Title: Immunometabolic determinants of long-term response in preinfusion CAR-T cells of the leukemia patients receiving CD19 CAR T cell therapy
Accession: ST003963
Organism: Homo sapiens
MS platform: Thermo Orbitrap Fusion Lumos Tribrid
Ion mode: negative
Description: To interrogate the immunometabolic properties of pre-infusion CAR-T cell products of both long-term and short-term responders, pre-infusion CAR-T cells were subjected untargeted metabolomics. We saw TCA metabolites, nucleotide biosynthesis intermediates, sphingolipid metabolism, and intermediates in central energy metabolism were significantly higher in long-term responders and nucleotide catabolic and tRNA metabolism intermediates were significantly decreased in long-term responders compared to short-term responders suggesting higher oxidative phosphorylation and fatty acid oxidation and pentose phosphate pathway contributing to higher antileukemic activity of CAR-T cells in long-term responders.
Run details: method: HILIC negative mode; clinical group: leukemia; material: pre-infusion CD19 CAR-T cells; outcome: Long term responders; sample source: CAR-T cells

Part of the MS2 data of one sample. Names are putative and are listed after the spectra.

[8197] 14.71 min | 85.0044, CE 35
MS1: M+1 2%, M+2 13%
57.9931 | 9 CNO2- (HCN lost)
61.0850 | 1
68.0013 | 2 C2N2O-•
85.0040 | 100 C2HN2O2- (precursor)
[8198] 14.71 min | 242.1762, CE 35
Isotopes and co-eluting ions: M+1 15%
59.0136 | 5 C2H3O2- (C11H21NO lost)
61.9881 | 3
68.9955 | 7
72.9362 | 2
112.9852 | 17
181.1595 | 32 C12H21O- (CH3NO2 lost)
182.9874 | 5
224.1647 | 5 C13H22NO2- (H2O lost)
225.1491 | 49 C13H21O3- (NH3 lost)
240.0366 | 3
242.1758 | 100 C13H24NO3- (precursor)
[8199] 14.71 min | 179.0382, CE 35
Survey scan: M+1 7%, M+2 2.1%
59.0135 | 100 C2H3O2- (C4H8O2S lost)
76.9696 | 1
91.0551 | 2
135.0447 | 5
154.9468 | 2
[8213] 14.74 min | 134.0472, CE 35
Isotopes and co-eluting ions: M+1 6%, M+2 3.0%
65.0142 | 4 C3HN2- (C2H3N3 lost)
66.0680 | 1
68.0253 | 1
80.9649 | 2
87.8871 | 1
92.0252 | 10 C4H2N3- (CH2N2 lost)
107.0361 | 37 C4H3N4- (HCN lost)
120.8318 | 1
134.0469 | 100 C5H4N5- (precursor)
[8214] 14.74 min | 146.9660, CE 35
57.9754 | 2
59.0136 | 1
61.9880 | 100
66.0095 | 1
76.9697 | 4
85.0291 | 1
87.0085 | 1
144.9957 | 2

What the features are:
8197 (85.0044): Ion C2HN2O2-, likely [M-H]- of C2H2N2O2; structure open.
8198 (242.1762): Ion C13H24NO3-, likely [M-H]- of C13H25NO3; structure open.
Structure candidates for C13H25NO3 [M-H]-, most likely first: 13-amino-13-oxotridecanoic acid, NC(=O)CCCCCCCCCCCC(=O)O (in silico), p=18% | something else, p=82%
8199 (179.0382): Tentative composition C6H11O4S-.
8213 (134.0472): [M-H]- of C5H5N5: Adenine, Nc1nc[nH]c2ncnc1-2.
Structure candidates for C5H5N5 [M-H]-, most likely first: Adenine, Nc1nc[nH]c2ncnc1-2, p=95% | something else, p=5%
8214 (146.9660): No annotation.
